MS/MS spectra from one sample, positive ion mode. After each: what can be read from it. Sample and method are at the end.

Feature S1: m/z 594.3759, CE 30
tall (over 50%):
184.073 [C5H15NO4P+]
short (up to 10%):
74.034, 88.112 [C5H14N+], 94.008, 453.321 [C26H45O6+], 594.371 [precursor]
The ion is C29H57NO9P+. Confidence 0.92. Elutes at 3.6 min.

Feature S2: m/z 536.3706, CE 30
tall (over 50%):
184.073 [C5H15NO4P+]
short (up to 10%):
59.060, 88.112, 104.107, 228.057, 461.357
Fragments are those of a lysophosphatidylcholine. Mass fits LPC 19:1, C27H54NO7P, as [M+H]+. Elutes at 3.6 min.

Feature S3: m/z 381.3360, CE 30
tall (over 50%):
109.101 [C8H13+], 123.116 [C9H15+], 363.328
The ion is C24H45O3+. Confidence 0.96. Elutes at 3.6 min.

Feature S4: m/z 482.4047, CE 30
tall (over 50%):
89.060, 133.086, 283.174 [C12H27O7+]
medium (10 to 50%):
56.922, 85.101 [C6H13+], 88.112, 102.128, 177.112, 356.887
The ion is C25H56NO7+. Class: Organooxygen compounds. Confidence 0.98. Elutes at 3.6 min.

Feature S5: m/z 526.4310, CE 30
tall (over 50%):
89.059, 133.086
medium (10 to 50%):
88.112, 177.112, 327.201 [C14H31O8+]
short (up to 10%):
123.080 [C8H11O+], 342.821
C27H60NO8+; most likely C27H56O8 as [M+NH4]+. No structure assigned. Class: Organooxygen compounds. Confidence 0.97. Elutes at 3.6 min.
Chance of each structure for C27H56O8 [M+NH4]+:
- CCCCCCCCCCCCCOCCOCCOCCOCCOCCOCCOCCO 19%
- CCCCCCCCCCCC(C)OCCOCCOCCOCCOCCOCCOCCO (in silico) 10%
- none of these 71%

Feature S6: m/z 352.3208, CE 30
tall (over 50%):
69.070 [C5H9+], 83.086 [C6H11+], 95.086 [C7H11+], 97.101 [C7H13+], 109.101 [C8H13+], 111.117 [C8H15+], 123.117 [C9H15+], 181.159 [C12H21O+]
medium (10 to 50%):
81.069 [C6H9+], 86.933, 113.096 [C7H13O+], 137.133 [C10H17+], 258.162, 294.089, 335.291
C22H42NO2+; most likely C22H38O2 as [M+NH4]+. No structure assigned. Confidence 0.81. Elutes at 3.6 min.

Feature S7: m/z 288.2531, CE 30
tall (over 50%):
106.086 [C4H12NO2+]
medium (10 to 50%):
88.076 [C4H10NO+], 113.059 [C6H9O2+], 120.011, 227.202, 288.254 [precursor]
short (up to 10%):
59.089
[M+H]+ of C16H33NO3: Lauryl diethanolamide, CCCCCCCCCCCC(=O)N(CCO)CCO, or an isomer much like it. Class: Fatty Acyls. Confidence 0.98. Elutes at 3.6 min.
Chance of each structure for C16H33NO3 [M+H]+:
- Lauryl diethanolamide, CCCCCCCCCCCC(=O)N(CCO)CCO 16%
- none of these 84%

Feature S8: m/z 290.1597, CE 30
tall (over 50%):
169.086 [C9H13O3+]
medium (10 to 50%):
127.075 [C7H11O2+], 167.106 [C10H15O2+], 227.128
The ion is C13H24NO6+. Confidence 0.98. Elutes at 3.6 min.

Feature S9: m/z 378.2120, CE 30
tall (over 50%):
57.034 [C3H5O+], 71.049 [C4H7O+], 87.044 [C4H7O2+], 97.065 [C6H9O+], 99.044 [C5H7O2+], 101.059 [C5H9O2+], 115.075 [C6H11O2+], 131.070 [C6H11O3+]
medium (10 to 50%):
85.064 [C5H9O+]
The ion is C17H32NO8+. Confidence 0.98. Elutes at 3.6 min.

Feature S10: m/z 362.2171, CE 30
tall (over 50%):
69.070 [C5H9+], 97.065 [C6H9O+], 99.044 [C5H7O2+], 101.060 [C5H9O2+], 113.060 [C6H9O2+]
medium (10 to 50%):
143.094, 216.823
The ion is C17H32NO7+. Confidence 0.97. Elutes at 3.6 min.

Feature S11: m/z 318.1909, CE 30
tall (over 50%):
97.065 [C6H9O+], 99.044 [C5H7O2+], 113.060 [C6H9O2+], 157.086 [C8H13O3+]
medium (10 to 50%):
123.081 [C8H11O+], 137.095 [C9H13O+]
Tentative composition C15H28NO6+. Confidence 0.87. Elutes at 3.7 min.

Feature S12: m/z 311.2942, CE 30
tall (over 50%):
69.070 [C5H9+], 109.101 [C8H13+], 111.116 [C8H15+], 123.116 [C9H15+], 151.148 [C11H19+]
medium (10 to 50%):
53.898, 81.070 [C6H9+], 95.086 [C7H11+], 97.101 [C7H13+], 210.068
The ion is C20H39O2+. Confidence 1.00. Elutes at 3.7 min.

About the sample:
Organism: Caenorhabditis elegans
Mass spectrometer: Thermo Orbitrap ID-X Tribrid
Study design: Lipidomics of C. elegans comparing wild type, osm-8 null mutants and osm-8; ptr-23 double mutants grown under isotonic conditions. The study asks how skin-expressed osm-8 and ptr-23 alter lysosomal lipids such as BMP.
Method: positive mode lipidomics, C18
Genotype: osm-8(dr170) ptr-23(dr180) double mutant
Material: whole worms (day 1 adults)
Medium: NGM plates with OP50, 51 mM NaCl
Time: day 1 adult
Dataset: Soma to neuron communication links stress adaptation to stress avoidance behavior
